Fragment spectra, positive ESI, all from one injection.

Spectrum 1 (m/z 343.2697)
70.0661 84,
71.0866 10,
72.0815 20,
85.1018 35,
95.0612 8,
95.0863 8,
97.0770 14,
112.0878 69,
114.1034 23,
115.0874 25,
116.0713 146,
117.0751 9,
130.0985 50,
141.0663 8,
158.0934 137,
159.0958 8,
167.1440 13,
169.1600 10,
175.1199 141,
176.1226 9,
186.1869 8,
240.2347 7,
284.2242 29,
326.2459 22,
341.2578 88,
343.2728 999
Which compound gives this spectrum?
Likely formula C17H34N4O3 ([M+H]+, ion C17H35N4O3+). Likely class: Carboxylic acids and derivatives. Retention 7.0 min.

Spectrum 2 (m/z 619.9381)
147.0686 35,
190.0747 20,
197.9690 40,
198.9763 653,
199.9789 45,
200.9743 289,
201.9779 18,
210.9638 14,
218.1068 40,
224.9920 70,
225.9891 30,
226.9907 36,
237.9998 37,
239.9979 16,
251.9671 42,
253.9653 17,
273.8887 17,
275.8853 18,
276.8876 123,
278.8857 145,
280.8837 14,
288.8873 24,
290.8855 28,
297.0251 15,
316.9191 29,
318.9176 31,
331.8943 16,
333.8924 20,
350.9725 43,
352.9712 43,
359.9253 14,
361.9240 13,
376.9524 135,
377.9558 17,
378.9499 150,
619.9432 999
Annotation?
Likely formula C21H24Br3N3O4 ([M+H]+, ion C21H25Br3N3O4+). Retention 7.0 min.
Chance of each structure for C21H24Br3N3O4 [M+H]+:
  COc1ccc(CC(=NO)C(=O)NCCc2cc(Br)c(OCCCN)c(Br)c2)cc1Br 0.47
  COc1ccc(CC(=NO)C(=O)NCCCOc2c(Br)cc(CCN)cc2Br)cc1Br 0.18
  none of these 0.35

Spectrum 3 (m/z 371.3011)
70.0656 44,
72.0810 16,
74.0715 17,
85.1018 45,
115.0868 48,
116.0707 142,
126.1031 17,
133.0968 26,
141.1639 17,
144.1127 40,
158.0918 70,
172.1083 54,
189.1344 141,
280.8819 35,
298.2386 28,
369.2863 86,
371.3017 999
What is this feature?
Likely formula C19H38N4O3 ([M+H]+, ion C19H39N4O3+). Likely class: Carboxylic acids and derivatives. Retention 7.3 min.
Chance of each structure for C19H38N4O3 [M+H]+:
  CCCCCCCCCCCC(=O)N(C)C(CCCN=C(N)N)C(=O)O (in silico) 0.06
  CCCCCCCCCCCC(=O)NC(CCCN(C)C(=N)N)C(=O)O (in silico) 0.06
  none of these 0.88

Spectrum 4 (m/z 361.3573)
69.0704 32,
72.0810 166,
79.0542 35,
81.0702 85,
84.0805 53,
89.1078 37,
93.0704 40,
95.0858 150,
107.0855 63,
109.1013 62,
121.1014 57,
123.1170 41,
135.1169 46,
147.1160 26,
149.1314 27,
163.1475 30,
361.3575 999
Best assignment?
Ion formula C24H45N2+; adduct and structure open. Retention 8.0 min.

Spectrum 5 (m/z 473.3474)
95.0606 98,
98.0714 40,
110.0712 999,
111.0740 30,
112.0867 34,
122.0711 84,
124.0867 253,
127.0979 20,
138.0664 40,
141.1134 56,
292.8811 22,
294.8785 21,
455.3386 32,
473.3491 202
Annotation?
Ion formula C27H45N4O3+; adduct and structure open. Retention 8.1 min.

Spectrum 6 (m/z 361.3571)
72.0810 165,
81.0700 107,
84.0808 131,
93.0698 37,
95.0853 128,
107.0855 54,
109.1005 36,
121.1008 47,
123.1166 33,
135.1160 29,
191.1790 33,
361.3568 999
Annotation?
Ion formula C24H45N2+; adduct and structure open. Retention 8.5 min.

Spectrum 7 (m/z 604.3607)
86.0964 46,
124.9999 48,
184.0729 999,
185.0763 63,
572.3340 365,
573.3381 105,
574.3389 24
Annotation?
Ion formula C30H55NO9P+; adduct and structure open. Likely class: Glycerophospholipids. Retention 8.7 min.

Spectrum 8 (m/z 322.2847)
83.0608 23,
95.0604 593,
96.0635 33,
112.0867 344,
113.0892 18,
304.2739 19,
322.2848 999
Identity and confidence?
Likely formula C19H35N3O ([M+H]+, ion C19H36N3O+). Likely class: Fatty Acyls. Retention 8.7 min.
Chance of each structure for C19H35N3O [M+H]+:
  histamine-C14:0, CCCCCCCCCCCCCC(=O)NCCc1ncc[nH]1 0.17
  none of these 0.83

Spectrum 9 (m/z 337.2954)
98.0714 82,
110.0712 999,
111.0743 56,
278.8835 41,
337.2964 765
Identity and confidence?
Likely formula C19H36N4O ([M+H]+, ion C19H37N4O+). Retention 8.9 min.
Chance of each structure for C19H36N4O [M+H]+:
  CCCCCCCCCCCCCC(=O)NCCc1cnc(N)[nH]1 (in silico) 0.14
  none of these 0.86

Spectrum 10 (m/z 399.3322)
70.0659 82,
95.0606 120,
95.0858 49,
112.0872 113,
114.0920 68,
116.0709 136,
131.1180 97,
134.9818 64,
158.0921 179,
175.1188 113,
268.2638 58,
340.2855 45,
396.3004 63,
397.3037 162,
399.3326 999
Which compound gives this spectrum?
Likely formula C21H42N4O3 ([M+H]+, ion C21H43N4O3+). Likely class: Carboxylic acids and derivatives. Retention 9.0 min.

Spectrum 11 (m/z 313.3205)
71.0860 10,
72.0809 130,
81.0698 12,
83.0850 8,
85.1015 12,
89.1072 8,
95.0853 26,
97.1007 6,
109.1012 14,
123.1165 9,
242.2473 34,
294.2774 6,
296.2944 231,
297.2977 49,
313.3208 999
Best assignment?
Likely formula C19H40N2O ([M+H]+, ion C19H41N2O+). Retention 9.0 min.

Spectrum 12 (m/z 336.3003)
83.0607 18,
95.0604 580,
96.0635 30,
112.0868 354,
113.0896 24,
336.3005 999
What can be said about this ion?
Likely formula C20H37N3O ([M+H]+, ion C20H38N3O+). Likely class: Fatty Acyls. Retention 9.0 min.

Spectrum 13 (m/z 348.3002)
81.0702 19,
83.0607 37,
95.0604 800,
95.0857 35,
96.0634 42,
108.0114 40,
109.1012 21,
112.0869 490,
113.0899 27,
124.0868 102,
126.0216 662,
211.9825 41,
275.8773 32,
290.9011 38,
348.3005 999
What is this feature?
Ion formula C21H38N3O+; adduct and structure open. Likely class: Fatty Acyls. Retention 9.0 min.

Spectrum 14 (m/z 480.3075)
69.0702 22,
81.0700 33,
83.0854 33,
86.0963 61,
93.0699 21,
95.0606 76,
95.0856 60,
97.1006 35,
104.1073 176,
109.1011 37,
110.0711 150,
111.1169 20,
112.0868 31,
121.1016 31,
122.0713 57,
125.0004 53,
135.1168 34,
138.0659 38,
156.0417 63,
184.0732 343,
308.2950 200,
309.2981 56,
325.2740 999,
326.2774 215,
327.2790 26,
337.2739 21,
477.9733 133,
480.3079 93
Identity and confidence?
Level 3: LPC 15:1 | C23H46NO7P | [M+H]+. Double-bond position and branching are not determined. Retention 9.2 min.

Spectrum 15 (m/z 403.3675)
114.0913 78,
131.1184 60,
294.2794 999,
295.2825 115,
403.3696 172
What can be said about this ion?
Ion formula C26H47N2O+; adduct and structure open. Retention 9.3 min.
Chance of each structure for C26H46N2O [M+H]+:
  Cyclovirobuxine D, CNC(C)C1C(O)CC2(C)C3CCC4C(C)(C)C(NC)CCC45CC35CCC12C 0.26
  none of these 0.74

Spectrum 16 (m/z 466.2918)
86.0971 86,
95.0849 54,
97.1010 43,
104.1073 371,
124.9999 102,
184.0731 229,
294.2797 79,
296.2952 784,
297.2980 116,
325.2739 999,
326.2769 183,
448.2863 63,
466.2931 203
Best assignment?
Ion formula C22H45NO7P+; adduct and structure open. Likely class: Glycerophospholipids. Retention 9.3 min.

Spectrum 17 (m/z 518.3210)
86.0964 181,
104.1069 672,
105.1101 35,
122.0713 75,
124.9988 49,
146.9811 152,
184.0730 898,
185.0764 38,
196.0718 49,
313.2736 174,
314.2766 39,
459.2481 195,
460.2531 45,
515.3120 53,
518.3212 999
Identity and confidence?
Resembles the [M+Na]+ spectrum of LPC 14:0 (m/z 490.2904); the precursor differs by +C2H4. Ion C24H50NNaO7P+, neutral C24H50NO7P. Likely change: C2H4 more (chain two carbons longer, or two methyls). The formula is firmer than the structure. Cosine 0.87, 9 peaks. Retention 9.4 min.

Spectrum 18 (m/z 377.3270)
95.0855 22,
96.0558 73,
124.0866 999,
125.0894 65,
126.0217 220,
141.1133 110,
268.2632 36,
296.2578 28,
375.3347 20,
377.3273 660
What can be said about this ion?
Likely formula C22H40N4O ([M+H]+, ion C22H41N4O+). Retention 9.4 min.
Chance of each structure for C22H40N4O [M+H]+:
  CCCCCCC=CCCCCCCCC(=O)NCCCc1cnc(N)[nH]1 (in silico) 0.21
  none of these 0.79

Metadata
Source: Verongula (sponge)
Method: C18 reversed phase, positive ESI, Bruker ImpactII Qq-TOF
Extract: dichloromethane-methanol (1:1)
Setting: Florida Keys
Material: frozen sponge tissue
Data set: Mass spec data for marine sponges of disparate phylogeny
